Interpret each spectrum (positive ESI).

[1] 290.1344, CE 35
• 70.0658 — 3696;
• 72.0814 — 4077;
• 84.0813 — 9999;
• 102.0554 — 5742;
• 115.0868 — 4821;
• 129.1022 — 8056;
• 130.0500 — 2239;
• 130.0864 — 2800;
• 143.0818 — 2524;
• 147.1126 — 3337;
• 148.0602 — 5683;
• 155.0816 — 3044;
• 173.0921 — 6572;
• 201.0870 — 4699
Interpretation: Ion C11H20N3O6+, likely [M+H]+ of C11H19N3O6; structure open. (p = 0.99). Elutes at 8.8 min.
Structure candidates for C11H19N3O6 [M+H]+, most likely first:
Ala-Ala-Glu, CC(N)C(=O)NC(C)C(=O)NC(CCC(=O)O)C(=O)O 0.15
something else 0.85
Peaks:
m/z 70.0658 C4H8N+
m/z 72.0814 C4H10N+
m/z 84.0813 C5H10N+
m/z 102.0554 C4H8NO2+ (C7H12N2O4 lost)
m/z 115.0868 C5H11N2O+ (C6H9NO5 lost)
m/z 129.1022 C6H13N2O+ (C5H7NO5 lost)
m/z 130.0500 C5H8NO3+ (C6H12N2O3 lost)
m/z 130.0864 C6H12NO2+ (C5H8N2O4 lost)
m/z 143.0818 C6H11N2O2+ (C5H9NO4 lost)
m/z 147.1126 C6H15N2O2+ (C5H5NO4 lost)
m/z 148.0602 C5H10NO4+ (C6H10N2O2 lost)
m/z 155.0816 C7H11N2O2+ (C4H9NO4 lost)
m/z 173.0921 C7H13N2O3+ (C4H7NO3 lost)
m/z 201.0870 C8H13N2O4+ (C3H7NO2 lost)

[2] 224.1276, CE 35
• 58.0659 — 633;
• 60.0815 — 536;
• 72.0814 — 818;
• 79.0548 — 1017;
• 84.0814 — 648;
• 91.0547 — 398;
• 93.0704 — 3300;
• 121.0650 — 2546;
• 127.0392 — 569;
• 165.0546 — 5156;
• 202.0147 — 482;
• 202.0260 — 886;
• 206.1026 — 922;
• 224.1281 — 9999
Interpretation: Composition C12H18NO3+; not identified further. (p = 0.99). Elutes at 8.9 min.
Peaks:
m/z 58.0659 C3H8N+ (C9H10O3 lost)
m/z 60.0815 C3H10N+ (C9H8O3 lost)
m/z 72.0814 C4H10N+ (C8H8O3 lost)
m/z 79.0548 C6H7+ (C6H11NO3 lost)
m/z 84.0814 C5H10N+ (C7H8O3 lost)
m/z 91.0547 C7H7+ (C5H11NO3 lost)
m/z 93.0704 C7H9+ (C5H9NO3 lost)
m/z 121.0650 C8H9O+ (C4H9NO2 lost)
m/z 127.0392 C6H7O3+ (C6H11N lost)
m/z 165.0546 C9H9O3+ (C3H9N lost)
m/z 224.1281 precursor

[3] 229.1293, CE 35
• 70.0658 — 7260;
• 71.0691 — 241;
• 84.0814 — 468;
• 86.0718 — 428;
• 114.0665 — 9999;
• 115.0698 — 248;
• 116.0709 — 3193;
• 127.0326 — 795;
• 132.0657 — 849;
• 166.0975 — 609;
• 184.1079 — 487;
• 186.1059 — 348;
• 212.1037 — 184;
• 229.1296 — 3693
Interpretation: Tentative: N(delta)-(5-Methyl-4-oxo-2-imidazolin-2-yl)ornithine (C9H16N4O3, [M+H]+), CC1N=C(NCCCC(N)C(=O)O)NC1=O, or a close isomer. Alternative with the same formula: Cc1[nH]c(NCCCC(N)C(=O)O)nc1O. Class: Organic acids and derivatives > Carboxylic acids and derivatives. Elutes at 8.9 min.
Peaks:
m/z 70.0658 C4H8N+ (C5H9N3O3 lost)
m/z 86.0718 C3H8N3+ (C6H9NO3 lost)
m/z 114.0665 C4H8N3O+ (C5H9NO2 lost)
m/z 166.0975 C8H12N3O+ (CH5NO2 lost)
m/z 184.1079 C8H14N3O2+ (CH3NO lost)
m/z 212.1037 C9H14N3O3+ (NH3 lost)
m/z 229.1296 precursor

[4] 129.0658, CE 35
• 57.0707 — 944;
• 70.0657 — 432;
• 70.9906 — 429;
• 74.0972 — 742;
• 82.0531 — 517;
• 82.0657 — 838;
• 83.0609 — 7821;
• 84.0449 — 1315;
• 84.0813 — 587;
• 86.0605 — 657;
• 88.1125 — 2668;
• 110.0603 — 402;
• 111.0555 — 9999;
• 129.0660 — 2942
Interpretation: Composition C5H9N2O2+; not identified further. Likely class: Carboxylic acids and derivatives. (p = 1.00). Elutes at 8.9 min.
Structure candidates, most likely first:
Glutamine, NC(=O)CCC(N)C(=O)O as [M+H-H2O]+ 0.30
2-Amino-4-cyanobutanoic acid, N#CCCC(N)C(=O)O as [M+H]+ 0.05
pyroglutamine, NC1CCC(=O)NC1=O as [M+H]+ 0.04
something else 0.61
Peaks:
m/z 57.0707 C4H9+ (CN2O2 lost)
m/z 70.0657 C4H8N+ (CHNO2 lost)
m/z 83.0609 C4H7N2+ (CH2O2 lost)
m/z 84.0449 C4H6NO+ (CH3NO lost)
m/z 86.0605 C4H8NO+ (HNCO lost)
m/z 111.0555 C5H7N2O+ (H2O lost)
m/z 129.0660 precursor

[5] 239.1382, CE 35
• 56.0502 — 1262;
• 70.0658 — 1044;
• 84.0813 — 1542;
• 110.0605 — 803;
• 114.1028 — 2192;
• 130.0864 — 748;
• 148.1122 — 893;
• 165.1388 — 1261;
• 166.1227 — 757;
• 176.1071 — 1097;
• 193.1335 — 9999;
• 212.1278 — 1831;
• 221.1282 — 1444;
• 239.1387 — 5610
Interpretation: Composition C12H19N2O3+; not identified further. Likely class: Carboxylic acids and derivatives. (p = 0.99). Elutes at 8.8 min.
Peaks:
m/z 56.0502 C3H6N+ (C9H13NO3 lost)
m/z 70.0658 C4H8N+ (C8H11NO3 lost)
m/z 84.0813 C5H10N+ (C7H9NO3 lost)
m/z 110.0605 C6H8NO+ (C6H11NO2 lost)
m/z 130.0864 C6H12NO2+ (C6H7NO lost)
m/z 148.1122 C10H14N+ (C2H5NO3 lost)
m/z 165.1388 C10H17N2+ (C2H2O3 lost)
m/z 166.1227 C10H16NO+ (C2H3NO2 lost)
m/z 176.1071 C11H14NO+ (CH5NO2 lost)
m/z 193.1335 C11H17N2O+ (CH2O2 lost)
m/z 212.1278 C11H18NO3+ (HCN lost)
m/z 221.1282 C12H17N2O2+ (H2O lost)
m/z 239.1387 precursor

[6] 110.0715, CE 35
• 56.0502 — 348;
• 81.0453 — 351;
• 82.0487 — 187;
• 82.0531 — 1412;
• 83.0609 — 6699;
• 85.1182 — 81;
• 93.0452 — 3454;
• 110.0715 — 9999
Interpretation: Composition C5H8N3+; not identified further. May be an in-source fragment. (p = 1.00). Elutes at 8.8 min.
Peaks:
m/z 56.0502 C3H6N+ (C2H2N2 lost)
m/z 81.0453 C4H5N2+ (CH3N lost)
m/z 83.0609 C4H7N2+ (HCN lost)
m/z 93.0452 C5H5N2+ (NH3 lost)
m/z 110.0715 precursor

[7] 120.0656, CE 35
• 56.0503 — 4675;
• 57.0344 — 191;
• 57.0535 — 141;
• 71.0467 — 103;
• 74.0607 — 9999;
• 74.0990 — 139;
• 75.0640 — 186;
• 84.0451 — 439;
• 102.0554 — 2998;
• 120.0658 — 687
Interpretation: Ion C4H10NO3+, likely [M+H]+ of C4H9NO3; structure open. Likely class: Carboxylic acids and derivatives. (p = 1.00). Elutes at 8.9 min.
Structure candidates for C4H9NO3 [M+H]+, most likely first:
threonine, CC(O)C(N)C(=O)O 0.16
something else 0.84
Peaks:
m/z 56.0503 C3H6N+ (CH2O2 + H2O lost)
m/z 74.0607 C3H8NO+ (CH2O2 lost)
m/z 84.0451 C4H6NO+ (2 H2O lost)
m/z 102.0554 C4H8NO2+ (H2O lost)
m/z 120.0658 precursor

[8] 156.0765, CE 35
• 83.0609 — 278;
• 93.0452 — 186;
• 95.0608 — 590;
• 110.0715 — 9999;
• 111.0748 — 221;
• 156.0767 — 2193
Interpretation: Composition C6H10N3O2+; not identified further. (p = 1.00). Elutes at 8.8 min.
Peaks:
m/z 95.0608 C5H7N2+ (CH3NO2 lost)
m/z 110.0715 C5H8N3+ (CH2O2 lost)
m/z 156.0767 precursor

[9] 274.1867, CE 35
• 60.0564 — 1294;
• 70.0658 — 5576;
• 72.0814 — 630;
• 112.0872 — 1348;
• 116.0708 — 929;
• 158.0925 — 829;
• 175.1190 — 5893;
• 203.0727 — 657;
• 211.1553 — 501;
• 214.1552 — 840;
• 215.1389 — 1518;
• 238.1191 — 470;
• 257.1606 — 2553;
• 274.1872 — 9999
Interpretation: Ion C11H24N5O3+, likely [M+H]+ of C11H23N5O3; structure open. Likely class: Carboxylic acids and derivatives. (p = 0.96). Elutes at 8.9 min.
Structure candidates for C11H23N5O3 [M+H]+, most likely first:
Arg-Val, CC(C)C(NC(=O)C(N)CCCNC(=N)N)C(=O)O 0.20
something else 0.80
Peaks:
m/z 70.0658 C4H8N+
m/z 72.0814 C4H10N+
m/z 112.0872 C5H10N3+ (C6H14N2O3 lost)
m/z 116.0708 C5H10NO2+ (C6H14N4O lost)
m/z 158.0925 C6H12N3O2+ (C5H12N2O lost)
m/z 175.1190 C6H15N4O2+ (C5H9NO lost)
m/z 211.1553 C10H19N4O+ (CH5NO2 lost)
m/z 214.1552 C10H20N3O2+ (CH4N2O lost)
m/z 215.1389 C10H19N2O3+ (CH5N3 lost)
m/z 257.1606 C11H21N4O3+ (NH3 lost)
m/z 274.1872 precursor

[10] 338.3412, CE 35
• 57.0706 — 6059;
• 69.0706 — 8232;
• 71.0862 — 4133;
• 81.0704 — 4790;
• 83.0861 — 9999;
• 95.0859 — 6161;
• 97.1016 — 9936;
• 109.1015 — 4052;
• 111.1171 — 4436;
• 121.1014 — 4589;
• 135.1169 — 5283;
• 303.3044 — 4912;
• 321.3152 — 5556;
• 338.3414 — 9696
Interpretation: Composition C22H44NO+; not identified further. Likely class: Fatty Acyls. (p = 1.00). Elutes at 8.9 min.
Peaks:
m/z 57.0706 C4H9+
m/z 69.0706 C5H9+
m/z 71.0862 C5H11+
m/z 81.0704 C6H9+
m/z 83.0861 C6H11+
m/z 95.0859 C7H11+
m/z 97.1016 C7H13+
m/z 109.1015 C8H13+
m/z 111.1171 C8H15+
m/z 121.1014 C9H13+
m/z 135.1169 C10H15+
m/z 303.3044 C22H39+ (H2O + NH3 lost)
m/z 321.3152 C22H41O+ (NH3 lost)
m/z 338.3414 precursor

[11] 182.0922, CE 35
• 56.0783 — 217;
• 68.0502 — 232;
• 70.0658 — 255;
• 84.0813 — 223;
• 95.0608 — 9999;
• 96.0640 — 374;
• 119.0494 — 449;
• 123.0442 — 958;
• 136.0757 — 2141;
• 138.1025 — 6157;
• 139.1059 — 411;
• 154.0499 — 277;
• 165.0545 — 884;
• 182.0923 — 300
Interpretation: Composition C8H12N3O2+; not identified further. (p = 1.00). Elutes at 8.8 min.
Peaks:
m/z 95.0608 C5H7N2+ (C3H5NO2 lost)
m/z 123.0442 C7H7O2+ (CH5N3 lost)
m/z 138.1025 C7H12N3+ (CO2 lost)
m/z 182.0923 precursor

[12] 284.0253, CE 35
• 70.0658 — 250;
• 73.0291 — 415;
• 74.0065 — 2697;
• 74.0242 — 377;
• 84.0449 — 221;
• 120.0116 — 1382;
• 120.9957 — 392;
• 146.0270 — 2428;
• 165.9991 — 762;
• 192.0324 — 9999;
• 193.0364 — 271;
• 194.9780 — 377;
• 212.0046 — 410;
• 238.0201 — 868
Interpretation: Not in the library, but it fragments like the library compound (CC(NC(CSSCC(N)C(=O)O)C(=O)O)C(=O)O) offset by -29.0265 = -CH3N. (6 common, 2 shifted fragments) Formula C8H13NO6S2, [M+H]+. Treat the relationship as a lead only. Elutes at 8.9 min.
Peaks:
m/z 74.0065 C2H4NS+
m/z 74.0242 C2H4NO2+
m/z 120.0116 C3H6NO2S+ (C5H8O4S lost)
m/z 146.0270 C5H8NO2S+ (C3H6O4S lost)
m/z 192.0324 C6H10NO4S+ (C2H4O2S lost)
m/z 194.9780 C5H7O4S2+ (C3H7NO2 lost)
m/z 238.0201 C7H12NO4S2+ (CH2O2 lost)

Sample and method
Organism or sample type: Bacteroides fragilis
MS platform: Thermo Q-Exactive HF
Treatment: 13C-labelled inulin tracer
Material: microbial cells
Method: HILIC-HRMS
Strain: ATCC 25285
Time: 24 h
Dataset: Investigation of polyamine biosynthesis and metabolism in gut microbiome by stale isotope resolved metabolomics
